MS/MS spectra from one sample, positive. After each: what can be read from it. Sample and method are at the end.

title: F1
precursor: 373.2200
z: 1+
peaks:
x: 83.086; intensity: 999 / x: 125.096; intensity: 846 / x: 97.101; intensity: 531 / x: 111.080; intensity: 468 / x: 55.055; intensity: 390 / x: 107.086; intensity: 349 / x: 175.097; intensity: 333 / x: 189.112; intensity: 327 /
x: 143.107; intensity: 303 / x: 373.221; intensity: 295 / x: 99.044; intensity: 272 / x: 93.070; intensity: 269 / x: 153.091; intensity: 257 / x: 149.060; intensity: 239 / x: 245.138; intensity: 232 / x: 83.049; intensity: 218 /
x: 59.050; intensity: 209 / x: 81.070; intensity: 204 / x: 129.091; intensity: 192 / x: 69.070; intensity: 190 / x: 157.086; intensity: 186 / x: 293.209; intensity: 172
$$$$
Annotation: Tentative composition C19H33O7+. tR 2.8 min.
Peak assignments: 373.221 C19H33O7+ precursor | 293.209 C18H29O3+ loss of CH4O4 | 245.138 C12H21O5+ | 189.112 C9H17O4+ | 175.097 C8H15O4+ | 157.086 C8H13O3+ | 153.091 C9H13O2+ | 149.060 C9H9O2+ | 143.107 C8H15O2+ | 129.091 C7H13O2+ | 125.096 C8H13O+ | 111.080 C7H11O+ | 107.086 C8H11+ | 99.044 C5H7O2+ | 97.101 C7H13+ | 93.070 C7H9+ | 83.086 C6H11+ | 83.049 C5H7O+ | 81.070 C6H9+ | 69.070 C5H9+ | 59.050 C3H7O+ | 55.055 C4H7+

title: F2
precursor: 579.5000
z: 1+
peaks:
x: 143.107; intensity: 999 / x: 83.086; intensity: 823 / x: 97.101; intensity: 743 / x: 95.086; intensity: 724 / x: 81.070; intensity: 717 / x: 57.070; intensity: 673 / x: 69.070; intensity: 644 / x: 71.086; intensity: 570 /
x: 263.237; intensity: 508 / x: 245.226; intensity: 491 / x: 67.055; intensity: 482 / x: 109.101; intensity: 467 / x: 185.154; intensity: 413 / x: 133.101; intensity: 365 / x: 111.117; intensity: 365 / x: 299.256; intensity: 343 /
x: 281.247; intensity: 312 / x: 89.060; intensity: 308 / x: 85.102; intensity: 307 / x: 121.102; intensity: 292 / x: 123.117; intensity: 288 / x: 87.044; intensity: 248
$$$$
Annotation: Level 4: C36H67O5+. tR 5.7 min.
Peak assignments: 281.247 C18H33O2+ | 263.237 C18H31O+ | 245.226 C18H29+ | 185.154 C11H21O2+ | 143.107 C8H15O2+ | 133.101 C10H13+ | 123.117 C9H15+ | 121.102 C9H13+ | 111.117 C8H15+ | 109.101 C8H13+ | 97.101 C7H13+ | 95.086 C7H11+ | 87.044 C4H7O2+ | 85.102 C6H13+ | 83.086 C6H11+ | 81.070 C6H9+ | 71.086 C5H11+ | 69.070 C5H9+ | 67.055 C5H7+ | 57.070 C4H9+

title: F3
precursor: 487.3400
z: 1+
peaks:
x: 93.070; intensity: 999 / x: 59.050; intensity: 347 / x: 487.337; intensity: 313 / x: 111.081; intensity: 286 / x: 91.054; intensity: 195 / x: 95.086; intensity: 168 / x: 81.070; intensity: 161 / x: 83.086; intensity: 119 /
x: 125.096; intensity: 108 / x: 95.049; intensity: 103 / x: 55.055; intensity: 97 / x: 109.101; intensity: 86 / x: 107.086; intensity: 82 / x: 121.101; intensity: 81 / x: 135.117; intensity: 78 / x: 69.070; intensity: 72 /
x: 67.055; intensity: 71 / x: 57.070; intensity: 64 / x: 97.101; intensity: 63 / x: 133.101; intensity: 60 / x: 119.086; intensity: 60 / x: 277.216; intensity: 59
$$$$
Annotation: The ion is C30H47O5+. tR 4.1 min.
Peak assignments: 487.337 C30H47O5+ precursor | 277.216 C18H29O2+ | 135.117 C10H15+ | 133.101 C10H13+ | 125.096 C8H13O+ | 121.101 C9H13+ | 119.086 C9H11+ | 111.081 C7H11O+ | 109.101 C8H13+ | 107.086 C8H11+ | 97.101 C7H13+ | 95.086 C7H11+ | 95.049 C6H7O+ | 93.070 C7H9+ | 91.054 C7H7+ | 83.086 C6H11+ | 81.070 C6H9+ | 69.070 C5H9+ | 67.055 C5H7+ | 59.050 C3H7O+ | 57.070 C4H9+ | 55.055 C4H7+

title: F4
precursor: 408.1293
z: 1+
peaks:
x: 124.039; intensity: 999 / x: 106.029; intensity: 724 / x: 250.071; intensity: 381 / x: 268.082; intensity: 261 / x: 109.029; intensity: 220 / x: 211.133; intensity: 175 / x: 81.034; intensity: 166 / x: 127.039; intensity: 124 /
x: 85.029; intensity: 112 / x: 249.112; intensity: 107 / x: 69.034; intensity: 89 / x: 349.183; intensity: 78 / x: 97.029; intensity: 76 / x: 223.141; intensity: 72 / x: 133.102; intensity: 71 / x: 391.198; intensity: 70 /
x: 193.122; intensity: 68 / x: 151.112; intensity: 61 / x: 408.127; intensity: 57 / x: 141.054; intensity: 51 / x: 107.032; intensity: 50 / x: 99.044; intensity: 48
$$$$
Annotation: Ion C19H22NO9+, likely [M+H]+ of C19H21NO9; structure open. Class: Organooxygen compounds. tR 1.9 min.
Peak assignments: 408.127 C19H22NO9+ precursor | 268.082 C12H14NO6+ | 250.071 C12H12NO5+ | 249.112 C14H17O4+ | 193.122 C12H17O2+ | 151.112 C10H15O+ | 141.054 C7H9O3+ | 133.102 C10H13+ | 127.039 C6H7O3+ | 124.039 C6H6NO2+ | 109.029 C6H5O2+ | 106.029 C6H4NO+ | 99.044 C5H7O2+ | 97.029 C5H5O2+ | 85.029 C4H5O2+ | 81.034 C5H5O+ | 69.034 C4H5O+
Ranked candidates for C19H21NO9 [M+H]+: 0.10 COc1cc(O)ccc1OC1OC(COC(=O)c2cccnc2)C(O)C(O)C1O (in silico) | 0.04 COc1cc(OC2OC(COC(=O)c3cccnc3)C(O)C(O)C2O)ccc1O (in silico) | 0.86 something else

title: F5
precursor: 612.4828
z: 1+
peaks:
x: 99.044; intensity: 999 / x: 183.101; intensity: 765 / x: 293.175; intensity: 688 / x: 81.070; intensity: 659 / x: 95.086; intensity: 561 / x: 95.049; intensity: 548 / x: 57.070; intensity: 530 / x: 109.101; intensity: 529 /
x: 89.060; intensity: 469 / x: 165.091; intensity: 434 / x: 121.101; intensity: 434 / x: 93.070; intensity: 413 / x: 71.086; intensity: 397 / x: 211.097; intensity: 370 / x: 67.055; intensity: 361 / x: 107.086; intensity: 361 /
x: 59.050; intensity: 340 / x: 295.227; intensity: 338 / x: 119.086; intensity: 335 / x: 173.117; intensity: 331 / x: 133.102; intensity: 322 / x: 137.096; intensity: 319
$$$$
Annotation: Ion C35H66NO7+, likely [M+NH4]+ of C35H62O7; structure open. Class: Fatty Acyls. tR 5.8 min.
Peak assignments: 295.227 C18H31O3+ | 293.175 C17H25O4+ | 211.097 C11H15O4+ | 183.101 C10H15O3+ | 173.117 C9H17O3+ | 165.091 C10H13O2+ | 137.096 C9H13O+ | 133.102 C10H13+ | 121.101 C9H13+ | 119.086 C9H11+ | 109.101 C8H13+ | 107.086 C8H11+ | 99.044 C5H7O2+ | 95.086 C7H11+ | 95.049 C6H7O+ | 93.070 C7H9+ | 81.070 C6H9+ | 71.086 C5H11+ | 67.055 C5H7+ | 59.050 C3H7O+ | 57.070 C4H9+

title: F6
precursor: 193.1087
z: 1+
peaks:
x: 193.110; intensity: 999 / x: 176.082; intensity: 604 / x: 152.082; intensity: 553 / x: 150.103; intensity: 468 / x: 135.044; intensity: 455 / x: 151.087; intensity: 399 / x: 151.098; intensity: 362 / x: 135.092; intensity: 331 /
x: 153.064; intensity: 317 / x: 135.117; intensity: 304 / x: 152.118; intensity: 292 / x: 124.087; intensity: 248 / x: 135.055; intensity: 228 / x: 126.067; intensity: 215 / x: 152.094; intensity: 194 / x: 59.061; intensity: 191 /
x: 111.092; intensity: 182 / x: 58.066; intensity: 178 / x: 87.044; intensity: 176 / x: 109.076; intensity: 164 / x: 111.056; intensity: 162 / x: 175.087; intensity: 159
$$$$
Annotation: Tentative composition C9H13N4O+. This ion alone may not settle the call. tR 6.6 min.
Peak assignments: 193.110 C9H13N4O+ precursor | 176.082 C9H10N3O+ loss of NH3 | 152.082 C7H10N3O+ loss of C2H3N | 151.098 C7H11N4+ loss of C2H2O | 151.087 C8H11N2O+ loss of CH2N2 | 150.103 C8H12N3+ loss of HNCO | 135.092 C8H11N2+ loss of CH2N2O | 135.055 C7H7N2O+ loss of C2H6N2 | 126.067 C5H8N3O+ loss of C4H5N | 124.087 C6H10N3+ loss of C3H3NO | 111.092 C6H11N2+ loss of C3H2N2O | 111.056 C5H7N2O+ loss of C4H6N2 | 109.076 C6H9N2+ loss of C3H4N2O | 59.061 C2H7N2+ | 58.066 C3H8N+

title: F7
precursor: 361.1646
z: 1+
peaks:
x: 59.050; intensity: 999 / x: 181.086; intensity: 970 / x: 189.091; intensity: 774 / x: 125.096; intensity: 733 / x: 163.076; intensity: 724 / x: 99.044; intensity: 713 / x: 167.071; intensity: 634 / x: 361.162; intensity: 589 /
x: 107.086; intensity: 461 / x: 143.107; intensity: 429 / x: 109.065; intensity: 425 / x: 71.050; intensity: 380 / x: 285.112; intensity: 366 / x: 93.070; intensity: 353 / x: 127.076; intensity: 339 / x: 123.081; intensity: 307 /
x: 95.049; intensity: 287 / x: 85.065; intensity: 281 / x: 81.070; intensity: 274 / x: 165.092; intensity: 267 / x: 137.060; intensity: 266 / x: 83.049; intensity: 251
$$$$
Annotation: The ion is C20H25O6+. tR 2.5 min.
Peak assignments: 361.162 C20H25O6+ precursor | 285.112 C17H17O4+ loss of C3H8O2 | 189.091 C12H13O2+ | 181.086 C10H13O3+ | 167.071 C9H11O3+ | 165.092 C10H13O2+ | 163.076 C10H11O2+ | 143.107 C8H15O2+ | 137.060 C8H9O2+ | 127.076 C7H11O2+ | 125.096 C8H13O+ | 123.081 C8H11O+ | 109.065 C7H9O+ | 107.086 C8H11+ | 99.044 C5H7O2+ | 95.049 C6H7O+ | 93.070 C7H9+ | 85.065 C5H9O+ | 83.049 C5H7O+ | 81.070 C6H9+ | 71.050 C4H7O+ | 59.050 C3H7O+

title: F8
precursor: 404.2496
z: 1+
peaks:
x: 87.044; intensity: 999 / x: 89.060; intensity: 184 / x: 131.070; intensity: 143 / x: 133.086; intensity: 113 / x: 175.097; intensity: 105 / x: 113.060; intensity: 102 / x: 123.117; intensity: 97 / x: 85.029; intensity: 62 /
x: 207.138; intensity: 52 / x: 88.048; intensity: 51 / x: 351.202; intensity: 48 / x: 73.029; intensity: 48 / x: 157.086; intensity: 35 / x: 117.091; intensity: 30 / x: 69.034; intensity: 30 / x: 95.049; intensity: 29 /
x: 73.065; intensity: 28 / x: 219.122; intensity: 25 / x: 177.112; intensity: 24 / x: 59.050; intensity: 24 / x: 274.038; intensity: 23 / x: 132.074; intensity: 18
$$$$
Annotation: The ion is C16H38NO10+. This ion alone may not settle the call. tR 1.7 min.
Peak assignments: 351.202 C16H31O8+ loss of 2 H2O + NH3 | 207.138 C13H19O2+ | 175.097 C8H15O4+ | 133.086 C6H13O3+ | 131.070 C6H11O3+ | 123.117 C9H15+ | 113.060 C6H9O2+ | 89.060 C4H9O2+ | 87.044 C4H7O2+ | 85.029 C4H5O2+ | 73.029 C3H5O2+

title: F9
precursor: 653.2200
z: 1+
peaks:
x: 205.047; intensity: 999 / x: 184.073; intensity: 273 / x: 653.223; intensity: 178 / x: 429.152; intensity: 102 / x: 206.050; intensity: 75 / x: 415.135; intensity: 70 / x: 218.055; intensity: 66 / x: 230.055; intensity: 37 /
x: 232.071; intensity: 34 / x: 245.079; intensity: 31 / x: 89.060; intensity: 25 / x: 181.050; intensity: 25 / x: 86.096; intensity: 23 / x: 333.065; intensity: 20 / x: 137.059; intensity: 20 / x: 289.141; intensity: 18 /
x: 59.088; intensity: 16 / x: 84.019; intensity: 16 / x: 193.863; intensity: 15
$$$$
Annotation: Ion C32H38NaO13+, likely [M+Na]+ of C32H38O13; structure open. Class: Furanoid lignans. tR 2.6 min.
Peak assignments: 653.223 C32H38NaO13+ precursor | 415.135 C20H24NaO8+ | 205.047 C9H10NaO4+

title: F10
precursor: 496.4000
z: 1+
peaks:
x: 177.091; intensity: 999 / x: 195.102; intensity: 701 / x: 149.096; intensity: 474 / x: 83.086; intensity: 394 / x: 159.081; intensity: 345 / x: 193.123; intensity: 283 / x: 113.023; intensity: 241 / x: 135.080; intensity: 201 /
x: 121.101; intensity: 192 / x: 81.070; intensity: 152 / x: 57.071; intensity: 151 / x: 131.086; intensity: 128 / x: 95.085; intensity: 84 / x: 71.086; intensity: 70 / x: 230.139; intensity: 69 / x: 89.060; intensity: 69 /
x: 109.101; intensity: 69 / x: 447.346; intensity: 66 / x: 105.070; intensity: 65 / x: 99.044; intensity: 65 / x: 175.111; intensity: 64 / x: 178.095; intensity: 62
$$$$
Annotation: Ion C29H54NO5+, likely [M+NH4]+ of C29H50O5; structure open. tR 5.8 min.
Peak assignments: 447.346 C28H47O4+ loss of CH7NO | 230.139 C11H20NO4+ | 195.102 C11H15O3+ | 193.123 C12H17O2+ | 177.091 C11H13O2+ | 175.111 C12H15O+ | 159.081 C11H11O+ | 149.096 C10H13O+ | 135.080 C9H11O+ | 131.086 C10H11+ | 121.101 C9H13+ | 113.023 C5H5O3+ | 109.101 C8H13+ | 105.070 C8H9+ | 99.044 C5H7O2+ | 95.085 C7H11+ | 83.086 C6H11+ | 81.070 C6H9+ | 71.086 C5H11+ | 57.071 C4H9+

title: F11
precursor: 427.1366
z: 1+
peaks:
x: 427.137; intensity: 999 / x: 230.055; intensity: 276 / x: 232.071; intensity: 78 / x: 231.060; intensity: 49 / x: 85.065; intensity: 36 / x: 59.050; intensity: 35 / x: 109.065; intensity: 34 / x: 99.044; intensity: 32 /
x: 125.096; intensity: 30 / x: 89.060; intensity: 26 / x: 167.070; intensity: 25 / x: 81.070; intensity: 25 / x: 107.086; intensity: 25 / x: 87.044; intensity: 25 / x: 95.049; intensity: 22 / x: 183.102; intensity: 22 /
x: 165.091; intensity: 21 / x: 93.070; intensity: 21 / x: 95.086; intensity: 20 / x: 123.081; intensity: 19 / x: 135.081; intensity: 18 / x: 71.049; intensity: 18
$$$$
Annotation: Ion C21H24NaO8+, likely [M+Na]+ of C21H24O8; structure open. tR 2.5 min.
Peak assignments: 427.137 C21H24NaO8+ precursor | 183.102 C10H15O3+ | 167.070 C9H11O3+ | 165.091 C10H13O2+ | 135.081 C9H11O+ | 125.096 C8H13O+ | 123.081 C8H11O+ | 109.065 C7H9O+ | 107.086 C8H11+ | 99.044 C5H7O2+ | 95.086 C7H11+ | 95.049 C6H7O+ | 93.070 C7H9+ | 89.060 C4H9O2+ | 87.044 C4H7O2+ | 85.065 C5H9O+ | 81.070 C6H9+ | 71.049 C4H7O+ | 59.050 C3H7O+
Ranked candidates for C21H24O8 [M+Na]+: 0.07 COC(=O)C=Cc1ccc(OC(CO)C(O)c2ccc(O)c(OC)c2)c(OC)c1 | 0.05 armaosigenin, COc1cc(C(O)C(CO)Oc2c(OC)cc(C=CC=O)cc2OC)ccc1O | 0.88 something else

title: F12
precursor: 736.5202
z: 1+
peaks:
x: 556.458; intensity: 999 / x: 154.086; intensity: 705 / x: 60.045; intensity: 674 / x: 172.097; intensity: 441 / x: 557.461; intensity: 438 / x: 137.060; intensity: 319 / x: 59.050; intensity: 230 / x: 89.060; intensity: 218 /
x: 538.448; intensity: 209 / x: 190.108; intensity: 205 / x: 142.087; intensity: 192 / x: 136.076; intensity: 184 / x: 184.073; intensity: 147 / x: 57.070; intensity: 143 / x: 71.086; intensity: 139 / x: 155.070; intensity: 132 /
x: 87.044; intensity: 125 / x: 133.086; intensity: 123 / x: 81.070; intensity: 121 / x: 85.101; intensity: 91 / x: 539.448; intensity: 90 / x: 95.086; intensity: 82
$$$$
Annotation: The ion is C36H75NNaO12+. This ion alone may not settle the call. tR 5.2 min.
Peak assignments: 556.458 C30H63NNaO6+ | 538.448 C30H61NNaO5+ | 190.108 C8H16NO4+ | 172.097 C8H14NO3+ | 155.070 C8H11O3+ | 154.086 C8H12NO2+ | 142.087 C7H12NO2+ | 137.060 C8H9O2+ | 136.076 C8H10NO+ | 133.086 C6H13O3+ | 95.086 C7H11+ | 89.060 C4H9O2+ | 87.044 C4H7O2+ | 85.101 C6H13+ | 81.070 C6H9+ | 71.086 C5H11+ | 60.045 C2H6NO+ | 59.050 C3H7O+ | 57.070 C4H9+

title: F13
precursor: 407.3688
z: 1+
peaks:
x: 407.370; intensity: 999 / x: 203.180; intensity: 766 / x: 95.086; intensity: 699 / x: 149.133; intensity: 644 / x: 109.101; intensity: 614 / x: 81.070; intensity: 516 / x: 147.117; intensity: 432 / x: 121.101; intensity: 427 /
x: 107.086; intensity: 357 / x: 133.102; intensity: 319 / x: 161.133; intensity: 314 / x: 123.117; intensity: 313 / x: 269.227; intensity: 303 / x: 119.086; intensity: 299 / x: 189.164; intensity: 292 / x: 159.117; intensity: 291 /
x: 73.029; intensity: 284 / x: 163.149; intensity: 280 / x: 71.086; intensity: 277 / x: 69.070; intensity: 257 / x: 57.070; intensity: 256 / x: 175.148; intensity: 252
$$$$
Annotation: The ion is C30H47+. tR 5.7 min.
Peak assignments: 407.370 C30H47+ precursor | 269.227 C20H29+ | 203.180 C15H23+ | 189.164 C14H21+ | 175.148 C13H19+ | 163.149 C12H19+ | 161.133 C12H17+ | 159.117 C12H15+ | 149.133 C11H17+ | 147.117 C11H15+ | 133.102 C10H13+ | 123.117 C9H15+ | 121.101 C9H13+ | 119.086 C9H11+ | 109.101 C8H13+ | 107.086 C8H11+ | 95.086 C7H11+ | 81.070 C6H9+ | 71.086 C5H11+ | 69.070 C5H9+ | 57.070 C4H9+

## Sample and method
Source: Homo sapiens
Acquired on: Q Exactive
Material: arm skin swab
Extract: ethanol-water (9:1)
Time: day 7
Method: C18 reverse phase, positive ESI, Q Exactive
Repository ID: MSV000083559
